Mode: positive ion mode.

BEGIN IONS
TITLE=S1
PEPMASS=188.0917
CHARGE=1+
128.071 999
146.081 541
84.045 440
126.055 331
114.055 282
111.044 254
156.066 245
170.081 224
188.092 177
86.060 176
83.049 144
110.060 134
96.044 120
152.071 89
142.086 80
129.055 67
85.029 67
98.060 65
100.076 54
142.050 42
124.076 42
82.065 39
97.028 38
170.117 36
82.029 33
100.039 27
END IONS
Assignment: The ion is C8H14NO4+. Likely class: Organooxygen compounds. Elutes at 63 s.
Assigned peaks: 83.049 = C5H7O+; 84.045 = C4H6NO+; 85.029 = C4H5O2+; 86.060 = C4H8NO+; 96.044 = C5H6NO+; 98.060 = C5H8NO+; 100.076 = C5H10NO+; 110.060 = C6H8NO+; 111.044 = C6H7O2+; 114.055 = C5H8NO2+; 124.076 = C7H10NO+; 126.055 = C6H8NO2+; 128.071 = C6H10NO2+; 129.055 = C6H9O3+; 142.050 = C6H8NO3+; 142.086 = C7H12NO2+; 146.081 = C6H12NO3+; 152.071 = C8H10NO2+; 156.066 = C7H10NO3+; 170.081 = C8H12NO3+; 188.092 = C8H14NO4+ (precursor)

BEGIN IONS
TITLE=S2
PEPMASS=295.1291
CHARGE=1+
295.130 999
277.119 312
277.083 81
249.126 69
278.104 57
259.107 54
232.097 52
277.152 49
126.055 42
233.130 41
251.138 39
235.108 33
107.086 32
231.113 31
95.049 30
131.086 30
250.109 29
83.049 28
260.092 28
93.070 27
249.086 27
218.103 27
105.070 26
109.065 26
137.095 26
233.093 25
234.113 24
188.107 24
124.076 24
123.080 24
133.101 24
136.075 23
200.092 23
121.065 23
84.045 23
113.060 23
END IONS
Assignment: The ion is C14H19N2O5+. Elutes at 72 s.
Assigned peaks: 83.049 = C5H7O+; 84.045 = C4H6NO+; 93.070 = C7H9+; 95.049 = C6H7O+; 105.070 = C8H9+; 107.086 = C8H11+; 109.065 = C7H9O+; 113.060 = C6H9O2+; 121.065 = C8H9O+; 123.080 = C8H11O+; 124.076 = C7H10NO+; 126.055 = C6H8NO2+; 131.086 = C10H11+; 133.101 = C10H13+; 136.075 = C8H10NO+; 137.095 = C9H13O+; 188.107 = C12H14NO+; 200.092 = C9H14NO4+; 218.103 = C9H16NO5+; 231.113 = C13H15N2O2+; 232.097 = C13H14NO3+; 233.093 = C12H13N2O3+; 234.113 = C13H16NO3+; 235.108 = C12H15N2O3+; 259.107 = C14H15N2O3+; 260.092 = C14H14NO4+; 277.119 = C14H17N2O4+; 295.130 = C14H19N2O5+ (precursor)

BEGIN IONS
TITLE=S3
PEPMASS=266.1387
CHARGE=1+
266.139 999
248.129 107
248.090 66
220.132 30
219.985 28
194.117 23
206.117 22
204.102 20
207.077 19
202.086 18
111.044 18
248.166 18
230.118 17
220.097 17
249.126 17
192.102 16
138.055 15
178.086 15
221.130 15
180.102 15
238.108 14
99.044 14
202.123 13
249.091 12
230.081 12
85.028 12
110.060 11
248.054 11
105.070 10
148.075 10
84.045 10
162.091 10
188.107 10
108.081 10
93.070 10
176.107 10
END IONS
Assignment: The ion is C14H20NO4+. Elutes at 67 s.
Assigned peaks: 84.045 = C4H6NO+; 85.028 = C4H5O2+; 93.070 = C7H9+; 99.044 = C5H7O2+; 105.070 = C8H9+; 108.081 = C7H10N+; 110.060 = C6H8NO+; 111.044 = C6H7O2+; 138.055 = C7H8NO2+; 148.075 = C9H10NO+; 162.091 = C10H12NO+; 176.107 = C11H14NO+; 178.086 = C10H12NO2+; 180.102 = C10H14NO2+; 188.107 = C12H14NO+; 192.102 = C11H14NO2+; 194.117 = C11H16NO2+; 202.086 = C12H12NO2+; 202.123 = C13H16NO+; 204.102 = C12H14NO2+; 206.117 = C12H16NO2+; 220.097 = C12H14NO3+; 230.118 = C14H16NO2+; 238.108 = C12H16NO4+; 248.129 = C14H18NO3+; 266.139 = C14H20NO4+ (precursor)

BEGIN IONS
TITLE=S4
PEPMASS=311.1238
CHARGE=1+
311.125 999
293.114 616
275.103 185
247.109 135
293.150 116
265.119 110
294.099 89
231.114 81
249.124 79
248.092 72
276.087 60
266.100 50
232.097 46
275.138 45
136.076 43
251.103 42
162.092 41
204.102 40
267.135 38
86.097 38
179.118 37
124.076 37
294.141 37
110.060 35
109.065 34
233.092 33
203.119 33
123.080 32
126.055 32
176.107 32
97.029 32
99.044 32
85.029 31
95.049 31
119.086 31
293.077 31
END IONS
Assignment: C14H19N2O6+; most likely C14H18N2O6 as [M+H]+. No structure assigned. Elutes at 66 s.
Assigned peaks: 85.029 = C4H5O2+; 86.097 = C5H12N+; 95.049 = C6H7O+; 97.029 = C5H5O2+; 99.044 = C5H7O2+; 109.065 = C7H9O+; 110.060 = C6H8NO+; 119.086 = C9H11+; 123.080 = C8H11O+; 124.076 = C7H10NO+; 126.055 = C6H8NO2+; 136.076 = C8H10NO+; 162.092 = C10H12NO+; 176.107 = C11H14NO+; 179.118 = C10H15N2O+; 203.119 = C12H15N2O+; 204.102 = C12H14NO2+; 231.114 = C13H15N2O2+; 232.097 = C13H14NO3+; 233.092 = C12H13N2O3+; 248.092 = C13H14NO4+; 249.124 = C13H17N2O3+; 251.103 = C12H15N2O4+; 265.119 = C13H17N2O4+; 267.135 = C13H19N2O4+; 275.103 = C14H15N2O4+; 276.087 = C14H14NO5+; 293.114 = C14H17N2O5+; 311.125 = C14H19N2O6+ (precursor)

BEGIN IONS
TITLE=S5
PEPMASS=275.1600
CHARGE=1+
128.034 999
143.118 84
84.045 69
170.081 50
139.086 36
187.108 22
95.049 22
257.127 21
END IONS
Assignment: The ion is C12H23N2O5+. Elutes at 69 s.
Assigned peaks: 84.045 = C4H6NO+; 128.034 = C5H6NO3+; 143.118 = C7H15N2O+; 170.081 = C8H12NO3+

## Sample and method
Source given for the study: environmental samples
Instrument: Q Exactive
Study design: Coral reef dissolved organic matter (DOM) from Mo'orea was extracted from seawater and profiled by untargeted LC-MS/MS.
Method: Q Exactive LC-MS/MS, PPL extract
Material: seawater DOM (PPL extract)
Setting: coral reef, Mo'orea
Title: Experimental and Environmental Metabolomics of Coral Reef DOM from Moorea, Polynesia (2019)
